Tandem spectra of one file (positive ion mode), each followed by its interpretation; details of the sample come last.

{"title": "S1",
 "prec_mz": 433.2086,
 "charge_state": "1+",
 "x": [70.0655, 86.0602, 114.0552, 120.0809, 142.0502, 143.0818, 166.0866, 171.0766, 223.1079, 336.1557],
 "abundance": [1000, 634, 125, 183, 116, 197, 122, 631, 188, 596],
 "ion": ["C4H8N+", "C4H8NO+", "C5H8NO2+", "C8H10N+", "C6H8NO3+", "C6H11N2O2+", "C9H12NO2+", "C7H11N2O3+", "C11H15N2O3+", "C16H22N3O5+"]}
Annotation: C21H29N4O6+; most likely C21H28N4O6 as [M+H]+. No structure assigned. Confidence 1.00. Retention 2.1 min.
Chance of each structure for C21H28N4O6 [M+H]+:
O=C(CNC(=O)C1CC(O)CN1C(=O)C1CCCN1)NC(Cc1ccccc1)C(=O)O (in silico) 0.21
something else 0.79

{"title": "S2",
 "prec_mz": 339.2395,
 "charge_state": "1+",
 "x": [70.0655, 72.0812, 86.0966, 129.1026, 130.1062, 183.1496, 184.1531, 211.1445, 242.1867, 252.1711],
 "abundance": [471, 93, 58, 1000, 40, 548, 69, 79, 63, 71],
 "ion": ["C4H8N+", "C4H10N+", "C5H12N+", "C6H13N2O+", "", "C10H19N2O+", "", "C11H19N2O2+", "C12H24N3O2+", "C13H22N3O2+"]}
Annotation: C17H31N4O3+; most likely C17H30N4O3 as [M+H]+. No structure assigned. Likely class: Carboxylic acids and derivatives. Confidence 0.96. Retention 2.2 min.

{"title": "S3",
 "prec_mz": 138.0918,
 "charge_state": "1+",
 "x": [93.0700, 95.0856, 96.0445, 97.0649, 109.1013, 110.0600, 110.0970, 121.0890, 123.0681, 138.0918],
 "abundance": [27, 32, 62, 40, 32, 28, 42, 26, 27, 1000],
 "ion": ["C7H9+", "C7H11+", "C5H6NO+", "C6H9O+", "", "C6H8NO+", "C7H12N+", "C8H11N+•", "", "C8H12NO+ (precursor)"]}
Annotation: The ion is C8H12NO+. Confidence 0.94. Retention 2.1 min.

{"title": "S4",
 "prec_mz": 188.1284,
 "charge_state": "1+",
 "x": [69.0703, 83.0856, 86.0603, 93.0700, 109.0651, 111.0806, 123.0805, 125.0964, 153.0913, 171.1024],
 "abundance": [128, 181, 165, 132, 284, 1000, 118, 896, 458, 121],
 "ion": ["C5H9+", "C6H11+", "", "C7H9+", "C7H9O+", "C7H11O+", "", "C8H13O+", "C9H13O2+", "C9H15O3+"]}
Annotation: C9H18NO3+; most likely C9H14O3 as [M+NH4]+. No structure assigned. Likely class: Lactones. Confidence 0.92. Retention 2.1 min.
Chance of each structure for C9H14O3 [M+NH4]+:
5-acetyl-4,4,5-trimethyloxolan-2-one, CC(=O)C1(C)OC(=O)CC1(C)C 0.06
7-acetyl-7-methyloxepan-2-one, CC(=O)C1(C)CCCCC(=O)O1 0.04
something else 0.90

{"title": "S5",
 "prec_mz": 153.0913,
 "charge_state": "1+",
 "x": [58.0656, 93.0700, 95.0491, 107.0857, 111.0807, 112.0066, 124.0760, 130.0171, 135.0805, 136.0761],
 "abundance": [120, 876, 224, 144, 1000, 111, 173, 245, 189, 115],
 "ion": ["", "C7H9+", "C6H7O+", "C8H11+", "C7H11O+", "", "", "", "C9H11O+", ""]}
Annotation: The ion is C9H13O2+. Confidence 0.99. Retention 2.1 min.

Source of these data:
Sample origin: Homo sapiens
Acquired on: Q Exactive
Preparation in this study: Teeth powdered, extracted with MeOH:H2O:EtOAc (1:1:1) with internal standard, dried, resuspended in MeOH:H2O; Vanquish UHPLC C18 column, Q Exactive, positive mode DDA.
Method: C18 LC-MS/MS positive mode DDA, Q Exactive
Material: tooth crown (enamel and dentin)
Treatment: peroxymonosulfate bleaching
Project: phase 3 300 human teeth samples
Repository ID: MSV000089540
